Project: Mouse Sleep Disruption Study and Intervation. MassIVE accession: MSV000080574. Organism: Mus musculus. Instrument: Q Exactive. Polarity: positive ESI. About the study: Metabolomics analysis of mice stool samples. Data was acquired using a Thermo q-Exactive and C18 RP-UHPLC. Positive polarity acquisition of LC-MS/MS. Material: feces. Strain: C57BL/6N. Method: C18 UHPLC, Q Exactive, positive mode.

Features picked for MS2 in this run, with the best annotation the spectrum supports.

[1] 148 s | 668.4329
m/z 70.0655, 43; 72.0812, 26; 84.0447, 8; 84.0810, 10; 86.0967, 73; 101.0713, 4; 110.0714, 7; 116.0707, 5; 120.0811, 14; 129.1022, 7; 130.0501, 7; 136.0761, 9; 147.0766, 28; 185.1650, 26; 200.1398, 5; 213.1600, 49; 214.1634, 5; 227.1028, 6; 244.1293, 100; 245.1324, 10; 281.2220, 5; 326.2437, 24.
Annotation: C32H58N7O8+; most likely C32H57N7O8 as [M+H]+. No structure assigned.
Fragment ions: 70.0655: C4H8N+ | 72.0812: C4H10N+ | 84.0447: C4H6NO+ | 84.0810: C5H10N+ | 86.0967: C5H12N+ | 101.0713: C4H9N2O+ | 110.0714: C5H8N3+ | 116.0707: C5H10NO2+ | 120.0811: C8H10N+ | 129.1022: C6H13N2O+ | 130.0501: C5H8NO3+ | 136.0761: C8H10NO+ | 147.0766: C5H11N2O3+ | 185.1650: C10H21N2O+ | 200.1398: C9H18N3O2+ | 213.1600: C11H21N2O2+ | 281.2220: C16H29N2O2+ | 326.2437: C17H32N3O3+

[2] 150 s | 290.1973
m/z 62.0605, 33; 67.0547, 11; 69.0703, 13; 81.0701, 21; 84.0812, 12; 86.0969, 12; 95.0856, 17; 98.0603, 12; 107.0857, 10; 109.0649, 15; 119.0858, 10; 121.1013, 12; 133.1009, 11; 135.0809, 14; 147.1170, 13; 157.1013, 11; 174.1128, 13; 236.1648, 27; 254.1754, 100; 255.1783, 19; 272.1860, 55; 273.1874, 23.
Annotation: C14H28NO5+; most likely C14H27NO5 as [M+H]+. No structure assigned.
Fragment ions: 62.0605: C2H8NO+ | 67.0547: C5H7+ | 69.0703: C5H9+ | 81.0701: C6H9+ | 84.0812: C5H10N+ | 86.0969: C5H12N+ | 95.0856: C7H11+ | 98.0603: C5H8NO+ | 107.0857: C8H11+ | 109.0649: C7H9O+ | 119.0858: C9H11+ | 121.1013: C9H13+ | 133.1009: C10H13+ | 135.0809: C9H11O+ | 147.1170: C11H15+ | 157.1013: C12H13+ | 174.1128: C8H16NO3+ | 236.1648: C14H22NO2+ (loss of 3 H2O) | 254.1754: C14H24NO3+ (loss of 2 H2O) | 272.1860: C14H26NO4+ (loss of H2O)

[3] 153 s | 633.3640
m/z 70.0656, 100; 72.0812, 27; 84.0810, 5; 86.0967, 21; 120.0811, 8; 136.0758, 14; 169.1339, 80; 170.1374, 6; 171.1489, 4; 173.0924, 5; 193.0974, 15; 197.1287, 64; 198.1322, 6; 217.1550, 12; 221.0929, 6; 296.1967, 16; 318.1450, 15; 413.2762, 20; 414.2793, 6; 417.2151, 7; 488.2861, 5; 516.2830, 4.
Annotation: C31H49N6O8+; most likely C31H48N6O8 as [M+H]+. No structure assigned. Class: Polypeptides.
Fragment ions: 70.0656: C4H8N+ | 72.0812: C4H10N+ | 84.0810: C5H10N+ | 86.0967: C5H12N+ | 120.0811: C8H10N+ | 136.0758: C8H10NO+ | 169.1339: C9H17N2O+ | 173.0924: C7H13N2O3+ | 193.0974: C10H13N2O2+ | 197.1287: C10H17N2O2+ | 217.1550: C10H21N2O3+ | 221.0929: C11H13N2O3+ | 296.1967: C15H26N3O3+ | 318.1450: C16H20N3O4+ | 413.2762: C20H37N4O5+ | 417.2151: C21H29N4O5+ | 488.2861: C25H38N5O5+ | 516.2830: C26H38N5O6+
Chance of each structure for C31H48N6O8 [M+H]+: CC(C)C(NC(=O)C(NC(=O)C(NC(=O)C1CCCN1C(=O)C(Cc1ccc(O)cc1)NC(=O)CN)C(C)C)C(C)C)C(=O)O (in silico) (22%) | not listed (78%)

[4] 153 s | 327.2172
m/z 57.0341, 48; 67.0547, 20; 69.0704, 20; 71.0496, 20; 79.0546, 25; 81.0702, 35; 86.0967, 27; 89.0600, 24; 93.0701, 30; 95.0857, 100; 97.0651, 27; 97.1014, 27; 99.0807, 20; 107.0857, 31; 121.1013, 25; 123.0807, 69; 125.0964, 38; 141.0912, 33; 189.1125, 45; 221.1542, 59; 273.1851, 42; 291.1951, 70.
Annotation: Precursor ion composition C18H31O5+; no structure assigned.
Fragment ions: 57.0341: C3H5O+ | 67.0547: C5H7+ | 69.0704: C5H9+ | 71.0496: C4H7O+ | 79.0546: C6H7+ | 81.0702: C6H9+ | 93.0701: C7H9+ | 95.0857: C7H11+ | 97.0651: C6H9O+ | 97.1014: C7H13+ | 99.0807: C6H11O+ | 107.0857: C8H11+ | 121.1013: C9H13+ | 123.0807: C8H11O+ | 125.0964: C8H13O+ | 141.0912: C8H13O2+ | 189.1125: C9H17O4+ | 221.1542: C14H21O2+ | 273.1851: C18H25O2+ (loss of 3 H2O) | 291.1951: C18H27O3+ (loss of 2 H2O)

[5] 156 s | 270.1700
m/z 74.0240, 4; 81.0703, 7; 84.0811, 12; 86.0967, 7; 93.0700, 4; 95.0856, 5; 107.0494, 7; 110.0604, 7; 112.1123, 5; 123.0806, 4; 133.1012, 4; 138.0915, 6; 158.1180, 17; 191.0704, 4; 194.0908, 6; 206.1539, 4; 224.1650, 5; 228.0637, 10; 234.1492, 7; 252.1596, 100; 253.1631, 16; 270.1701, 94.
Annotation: Ion formula C14H24NO4+; adduct and structure open.
Fragment ions: 74.0240: C2H4NO2+ | 81.0703: C6H9+ | 84.0811: C5H10N+ | 86.0967: C5H12N+ | 95.0856: C7H11+ | 107.0494: C7H7O+ | 110.0604: C6H8NO+ | 112.1123: C7H14N+ | 138.0915: C8H12NO+ | 158.1180: C8H16NO2+ | 224.1650: C13H22NO2+ (loss of CH2O2) | 234.1492: C14H20NO2+ (loss of 2 H2O) | 252.1596: C14H22NO3+ (loss of H2O) | 270.1701: C14H24NO4+ precursor

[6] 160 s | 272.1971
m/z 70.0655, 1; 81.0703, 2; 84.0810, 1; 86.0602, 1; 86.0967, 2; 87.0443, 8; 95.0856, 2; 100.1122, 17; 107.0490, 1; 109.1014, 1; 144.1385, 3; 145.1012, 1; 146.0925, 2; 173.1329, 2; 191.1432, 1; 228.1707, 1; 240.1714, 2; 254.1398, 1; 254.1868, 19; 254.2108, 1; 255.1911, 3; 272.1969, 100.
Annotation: Tentative composition C13H26N3O3+.
Fragment ions: 70.0655: C4H8N+ | 81.0703: C6H9+ | 84.0810: C5H10N+ | 86.0602: C4H8NO+ | 86.0967: C5H12N+ | 87.0443: C4H7O2+ | 95.0856: C7H11+ | 100.1122: C6H14N+ | 107.0490: C7H7O+ | 109.1014: C8H13+ | 144.1385: C8H18NO+ | 145.1012: C11H13+ | 146.0925: C5H12N3O2+ | 228.1707: C11H22N3O2+ (loss of C2H4O) | 240.1714: C12H22N3O2+ (loss of CH4O) | 254.1868: C13H24N3O2+ (loss of H2O) | 272.1969: C13H26N3O3+ precursor

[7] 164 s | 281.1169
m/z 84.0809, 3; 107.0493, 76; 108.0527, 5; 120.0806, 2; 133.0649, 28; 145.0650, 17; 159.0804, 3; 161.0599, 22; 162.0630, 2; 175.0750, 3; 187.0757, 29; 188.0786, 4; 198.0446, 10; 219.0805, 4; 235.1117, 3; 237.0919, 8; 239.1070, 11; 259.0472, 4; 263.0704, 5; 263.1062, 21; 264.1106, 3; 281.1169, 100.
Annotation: Ion formula C18H17O3+; adduct and structure open.
Fragment ions: 107.0493: C7H7O+ | 133.0649: C9H9O+ | 145.0650: C10H9O+ | 159.0804: C11H11O+ | 161.0599: C10H9O2+ | 187.0757: C12H11O2+ (loss of C6H6O) | 219.0805: C16H11O+ (loss of C2H6O2) | 237.0919: C16H13O2+ (loss of C2H4O) | 239.1070: C16H15O2+ (loss of C2H2O) | 263.1062: C18H15O2+ (loss of H2O) | 281.1169: C18H17O3+ precursor

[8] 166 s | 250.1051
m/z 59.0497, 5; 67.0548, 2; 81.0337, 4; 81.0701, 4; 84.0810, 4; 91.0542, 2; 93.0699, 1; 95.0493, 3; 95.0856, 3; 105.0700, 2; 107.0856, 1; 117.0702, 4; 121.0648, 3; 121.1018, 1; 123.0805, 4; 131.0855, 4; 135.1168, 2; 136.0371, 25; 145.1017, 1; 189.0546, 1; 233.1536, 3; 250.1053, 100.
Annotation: C11H17NNaO4+; most likely C11H17NO4 as [M+Na]+. No structure assigned.
Fragment ions: 59.0497: C3H7O+ | 67.0548: C5H7+ | 81.0337: C5H5O+ | 81.0701: C6H9+ | 84.0810: C5H10N+ | 91.0542: C7H7+ | 93.0699: C7H9+ | 95.0493: C6H7O+ | 95.0856: C7H11+ | 105.0700: C8H9+ | 107.0856: C8H11+ | 117.0702: C9H9+ | 121.0648: C8H9O+ | 121.1018: C9H13+ | 123.0805: C8H11O+ | 131.0855: C10H11+ | 135.1168: C10H15+ | 136.0371: C5H7NNaO2+ | 250.1053: C11H17NNaO4+ precursor

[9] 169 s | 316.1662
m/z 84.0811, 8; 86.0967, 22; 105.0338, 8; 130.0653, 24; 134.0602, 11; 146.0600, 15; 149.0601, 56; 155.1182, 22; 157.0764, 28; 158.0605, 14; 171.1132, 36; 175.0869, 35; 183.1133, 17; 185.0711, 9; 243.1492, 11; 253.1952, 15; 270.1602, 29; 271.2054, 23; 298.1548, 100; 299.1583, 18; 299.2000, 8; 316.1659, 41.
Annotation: Level 3: C17H21N3O3 | [M+H]+ | CC(C)CC1NC(=O)C2CC3(O)c4ccccc4NC3N2C1=O or isomer. Compound class: Indoles and derivatives.
Fragment ions: 84.0811: C5H10N+ | 86.0967: C5H12N+ | 130.0653: C9H8N+ | 134.0602: C8H8NO+ | 146.0600: C9H8NO+ | 155.1182: C8H15N2O+ | 157.0764: C10H9N2+ | 158.0605: C10H8NO+ | 171.1132: C8H15N2O2+ | 175.0869: C10H11N2O+ | 183.1133: C9H15N2O2+ | 185.0711: C11H9N2O+ | 243.1492: C15H19N2O+ (loss of C2H3NO2) | 270.1602: C16H20N3O+ (loss of CH2O2) | 298.1548: C17H20N3O2+ (loss of H2O) | 316.1659: C17H22N3O3+ precursor

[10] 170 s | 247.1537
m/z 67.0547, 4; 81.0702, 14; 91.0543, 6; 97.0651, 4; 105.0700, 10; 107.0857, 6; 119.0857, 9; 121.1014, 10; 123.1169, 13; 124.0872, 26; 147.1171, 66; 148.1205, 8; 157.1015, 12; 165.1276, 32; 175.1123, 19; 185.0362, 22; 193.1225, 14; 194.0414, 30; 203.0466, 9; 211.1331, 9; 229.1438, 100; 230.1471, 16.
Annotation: C12H23O5+; most likely C12H22O5 as [M+H]+. No structure assigned.
Fragment ions: 67.0547: C5H7+ | 81.0702: C6H9+ | 91.0543: C7H7+ | 105.0700: C8H9+ | 107.0857: C8H11+ | 119.0857: C9H11+ | 121.1014: C9H13+ | 123.1169: C9H15+ | 147.1171: C11H15+ | 157.1015: C12H13+ (loss of H10O5) | 165.1276: C11H17O+ (loss of CH6O4) | 175.1123: C12H15O+ (loss of H8O4) | 193.1225: C12H17O2+ (loss of 3 H2O) | 211.1331: C12H19O3+ (loss of 2 H2O) | 229.1438: C12H21O4+ (loss of H2O)
Chance of each structure for C12H22O5 [M+H]+: 3-hydroxydodecanedioic acid, O=C(O)CCCCCCCCC(O)CC(=O)O (30%) | 6-hydroxydodecanedioic acid, O=C(O)CCCCCC(O)CCCCC(=O)O (8%) | 5-hydroxydodecanedioic acid, O=C(O)CCCCCCC(O)CCCC(=O)O (5%) | not listed (57%)

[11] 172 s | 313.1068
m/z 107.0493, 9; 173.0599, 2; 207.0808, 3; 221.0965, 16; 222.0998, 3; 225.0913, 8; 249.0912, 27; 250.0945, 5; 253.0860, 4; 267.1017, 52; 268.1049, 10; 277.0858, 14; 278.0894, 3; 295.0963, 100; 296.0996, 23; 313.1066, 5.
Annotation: C18H17O5+; most likely C18H16O5 as [M+H]+. No structure assigned.
Fragment ions: 107.0493: C7H7O+ | 221.0965: C16H13O+ (loss of C2H4O4) | 225.0913: C15H13O2+ (loss of C3H4O3) | 249.0912: C17H13O2+ (loss of CH2O2 + H2O) | 253.0860: C16H13O3+ (loss of C2H4O2) | 267.1017: C17H15O3+ (loss of CH2O2) | 277.0858: C18H13O3+ (loss of 2 H2O) | 295.0963: C18H15O4+ (loss of H2O) | 313.1066: C18H17O5+ precursor

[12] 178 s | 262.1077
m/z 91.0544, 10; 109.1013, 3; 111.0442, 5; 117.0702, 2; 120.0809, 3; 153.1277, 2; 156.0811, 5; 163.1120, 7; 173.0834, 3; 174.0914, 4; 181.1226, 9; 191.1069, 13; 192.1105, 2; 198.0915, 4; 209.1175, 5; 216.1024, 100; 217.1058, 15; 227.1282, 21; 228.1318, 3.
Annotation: C14H16NO4+; most likely C14H15NO4 as [M+H]+. No structure assigned.
Fragment ions: 91.0544: C7H7+ | 111.0442: C6H7O2+ | 156.0811: C11H10N+ | 163.1120: C11H15O+ (loss of C3HNO3) | 174.0914: C11H12NO+ (loss of C3H4O3) | 191.1069: C12H15O2+ (loss of C2HNO2) | 216.1024: C13H14NO2+ (loss of CH2O2)

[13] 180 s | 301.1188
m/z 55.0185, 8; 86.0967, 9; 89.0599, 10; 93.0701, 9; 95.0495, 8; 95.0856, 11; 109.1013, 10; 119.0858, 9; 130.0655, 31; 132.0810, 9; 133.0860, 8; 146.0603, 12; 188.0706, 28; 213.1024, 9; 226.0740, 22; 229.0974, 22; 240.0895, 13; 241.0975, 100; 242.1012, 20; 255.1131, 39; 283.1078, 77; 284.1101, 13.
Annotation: C16H17N2O4+; most likely C16H16N2O4 as [M+H]+. No structure assigned.
Fragment ions: 55.0185: C3H3O+ | 93.0701: C7H9+ | 95.0495: C6H7O+ | 95.0856: C7H11+ | 109.1013: C8H13+ | 119.0858: C9H11+ | 130.0655: C9H8N+ | 132.0810: C9H10N+ | 146.0603: C9H8NO+ | 188.0706: C11H10NO2+ | 213.1024: C13H13N2O+ (loss of C3H4O3) | 226.0740: C13H10N2O2+• | 229.0974: C13H13N2O2+ (loss of C3H4O2) | 240.0895: C14H12N2O2+• | 241.0975: C14H13N2O2+ (loss of C2H4O2) | 255.1131: C15H15N2O2+ (loss of CH2O2) | 283.1078: C16H15N2O3+ (loss of H2O)

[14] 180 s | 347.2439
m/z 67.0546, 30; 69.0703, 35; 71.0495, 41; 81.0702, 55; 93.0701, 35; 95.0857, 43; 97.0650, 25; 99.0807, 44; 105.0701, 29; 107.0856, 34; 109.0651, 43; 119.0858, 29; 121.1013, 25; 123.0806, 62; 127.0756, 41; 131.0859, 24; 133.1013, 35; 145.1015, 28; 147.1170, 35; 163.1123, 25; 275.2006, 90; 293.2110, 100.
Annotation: C18H35O6+; most likely C18H34O6 as [M+H]+. No structure assigned. Class: Fatty Acyls.
Fragment ions: 67.0546: C5H7+ | 69.0703: C5H9+ | 71.0495: C4H7O+ | 81.0702: C6H9+ | 93.0701: C7H9+ | 95.0857: C7H11+ | 97.0650: C6H9O+ | 99.0807: C6H11O+ | 105.0701: C8H9+ | 107.0856: C8H11+ | 109.0651: C7H9O+ | 119.0858: C9H11+ | 121.1013: C9H13+ | 123.0806: C8H11O+ | 127.0756: C7H11O2+ | 131.0859: C10H11+ | 133.1013: C10H13+ | 145.1015: C11H13+ | 147.1170: C11H15+ | 163.1123: C11H15O+ | 275.2006: C18H27O2+ (loss of H8O4) | 293.2110: C18H29O3+ (loss of 3 H2O)

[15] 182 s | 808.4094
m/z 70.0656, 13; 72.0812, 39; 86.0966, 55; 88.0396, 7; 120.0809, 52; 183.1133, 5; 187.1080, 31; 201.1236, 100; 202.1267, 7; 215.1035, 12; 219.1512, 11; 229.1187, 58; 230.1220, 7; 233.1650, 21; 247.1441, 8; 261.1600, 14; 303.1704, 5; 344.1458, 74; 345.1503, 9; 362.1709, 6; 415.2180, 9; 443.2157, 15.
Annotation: C37H58N7O13+; most likely C37H57N7O13 as [M+H]+. No structure assigned. Class: Polypeptides.
Fragment ions: 70.0656: C4H8N+ | 72.0812: C4H10N+ | 86.0966: C5H12N+ | 88.0396: C3H6NO2+ | 120.0809: C8H10N+ | 183.1133: C9H15N2O2+ | 187.1080: C8H15N2O3+ | 201.1236: C9H17N2O3+ | 233.1650: C14H21N2O+ | 247.1441: C14H19N2O2+ | 261.1600: C15H21N2O2+ | 303.1704: C17H23N2O3+

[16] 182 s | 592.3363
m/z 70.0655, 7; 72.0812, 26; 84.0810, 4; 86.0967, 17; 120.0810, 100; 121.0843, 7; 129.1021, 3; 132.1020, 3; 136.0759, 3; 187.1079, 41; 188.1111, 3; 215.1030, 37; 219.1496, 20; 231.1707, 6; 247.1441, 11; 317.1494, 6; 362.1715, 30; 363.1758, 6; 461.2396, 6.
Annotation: C29H46N5O8+; most likely C29H45N5O8 as [M+H]+. No structure assigned.
Fragment ions: 70.0655: C4H8N+ | 72.0812: C4H10N+ | 84.0810: C5H10N+ | 86.0967: C5H12N+ | 120.0810: C8H10N+ | 187.1079: C8H15N2O3+ | 215.1030: C9H15N2O4+ | 219.1496: C13H19N2O+ | 231.1707: C11H23N2O3+ | 247.1441: C14H19N2O2+ | 317.1494: C17H21N2O4+ | 362.1715: C18H24N3O5+ | 461.2396: C23H33N4O6+
Chance of each structure for C29H45N5O8 [M+H]+: CCC(C)C(NC(=O)C(NC(=O)C(Cc1ccccc1)NC(=O)C(NC(=O)C(N)CC(=O)O)C(C)C)C(C)C)C(=O)O (in silico) (5%) | CC(C)CC(NC(=O)C(NC(=O)C(Cc1ccccc1)NC(=O)C(NC(=O)C(N)CC(=O)O)C(C)C)C(C)C)C(=O)O (in silico) (5%) | not listed (90%)

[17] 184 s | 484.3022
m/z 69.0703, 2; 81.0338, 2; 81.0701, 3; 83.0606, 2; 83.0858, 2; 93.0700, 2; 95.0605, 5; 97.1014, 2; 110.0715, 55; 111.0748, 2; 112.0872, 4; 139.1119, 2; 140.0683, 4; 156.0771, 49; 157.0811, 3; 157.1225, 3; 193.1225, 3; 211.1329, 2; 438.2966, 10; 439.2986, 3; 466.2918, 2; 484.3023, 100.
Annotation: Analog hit: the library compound | CCCCCCCCCCCC(=O)NC(Cc1c[nH]cn1)C(=O)O | [M+H]+ | delta +146.0579 | +C6H10O4. Ion C24H42N3O7+, neutral C24H41N3O7. The link is tentative.
Fragment ions: 81.0701: C6H9+ | 83.0606: C4H7N2+ | 95.0605: C5H7N2+ | 110.0715: C5H8N3+ | 112.0872: C5H10N3+ | 156.0771: C6H10N3O2+ | 438.2966: C23H40N3O5+ (loss of CH2O2) | 466.2918: C24H40N3O6+ (loss of H2O) | 484.3023: C24H42N3O7+ precursor

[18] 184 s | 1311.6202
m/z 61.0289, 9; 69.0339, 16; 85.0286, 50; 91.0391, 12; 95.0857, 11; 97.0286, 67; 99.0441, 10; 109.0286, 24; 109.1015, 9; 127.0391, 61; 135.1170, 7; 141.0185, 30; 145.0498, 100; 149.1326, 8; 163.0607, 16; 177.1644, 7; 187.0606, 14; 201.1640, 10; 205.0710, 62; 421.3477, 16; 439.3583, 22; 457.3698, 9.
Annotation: Ion formula C61H99O30+; adduct and structure open.
Fragment ions: 61.0289: C2H5O2+ | 69.0339: C4H5O+ | 85.0286: C4H5O2+ | 91.0391: C3H7O3+ | 95.0857: C7H11+ | 97.0286: C5H5O2+ | 99.0441: C5H7O2+ | 109.0286: C6H5O2+ | 109.1015: C8H13+ | 127.0391: C6H7O3+ | 135.1170: C10H15+ | 141.0185: C6H5O4+ | 145.0498: C6H9O4+ | 149.1326: C11H17+ | 163.0607: C6H11O5+ | 177.1644: C13H21+ | 187.0606: C8H11O5+ | 201.1640: C15H21+ | 205.0710: C8H13O6+ | 421.3477: C30H45O+ | 439.3583: C30H47O2+ | 457.3698: C30H49O3+

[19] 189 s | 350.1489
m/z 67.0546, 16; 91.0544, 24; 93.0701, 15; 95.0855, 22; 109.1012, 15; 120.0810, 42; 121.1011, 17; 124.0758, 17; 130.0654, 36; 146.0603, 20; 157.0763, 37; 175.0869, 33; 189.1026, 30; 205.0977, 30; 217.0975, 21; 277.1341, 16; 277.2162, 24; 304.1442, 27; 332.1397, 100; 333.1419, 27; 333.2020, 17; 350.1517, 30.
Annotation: C20H20N3O3+; most likely C20H19N3O3 as [M+H]+. No structure assigned.
Fragment ions: 67.0546: C5H7+ | 91.0544: C7H7+ | 93.0701: C7H9+ | 95.0855: C7H11+ | 109.1012: C8H13+ | 120.0810: C8H10N+ | 121.1011: C9H13+ | 124.0758: C7H10NO+ | 130.0654: C9H8N+ | 146.0603: C9H8NO+ | 157.0763: C10H9N2+ | 175.0869: C10H11N2O+ | 189.1026: C11H13N2O+ | 205.0977: C11H13N2O2+ | 217.0975: C12H13N2O2+ | 277.1341: C18H17N2O+ (loss of C2H3NO2) | 304.1442: C19H18N3O+ (loss of CH2O2) | 332.1397: C20H18N3O2+ (loss of H2O) | 350.1517: C20H20N3O3+ precursor
Chance of each structure for C20H19N3O3 [M+H]+: O=C1NC(Cc2ccccc2)C(=O)N2C1CC1(O)c3ccccc3NC21 (50%) | O=C1NC(Cc2cn(O)c3ccccc23)C(=O)NC1Cc1ccccc1 (6%) | not listed (44%)

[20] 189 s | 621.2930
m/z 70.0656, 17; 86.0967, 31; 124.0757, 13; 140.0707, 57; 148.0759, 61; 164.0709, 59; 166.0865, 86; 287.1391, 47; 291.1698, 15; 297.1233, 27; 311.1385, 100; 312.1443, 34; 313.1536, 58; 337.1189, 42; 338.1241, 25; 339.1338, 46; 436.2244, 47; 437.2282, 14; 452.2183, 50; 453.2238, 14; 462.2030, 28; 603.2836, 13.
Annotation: C33H41N4O8+; most likely C33H40N4O8 as [M+H]+. No structure assigned. Class: Tetrapyrroles and derivatives.
Fragment ions: 70.0656: C4H8N+ | 86.0967: C5H12N+ | 124.0757: C7H10NO+ | 140.0707: C7H10NO2+ | 148.0759: C9H10NO+ | 164.0709: C9H10NO2+ | 166.0865: C9H12NO2+ | 287.1391: C16H19N2O3+ | 291.1698: C16H23N2O3+ | 297.1233: C17H17N2O3+ | 311.1385: C18H19N2O3+ | 313.1536: C18H21N2O3+ | 337.1189: C19H17N2O4+ | 338.1241: C16H20NO7+ | 339.1338: C19H19N2O4+ | 452.2183: C25H30N3O5+ | 462.2030: C26H28N3O5+ | 603.2836: C33H39N4O7+ (loss of H2O)
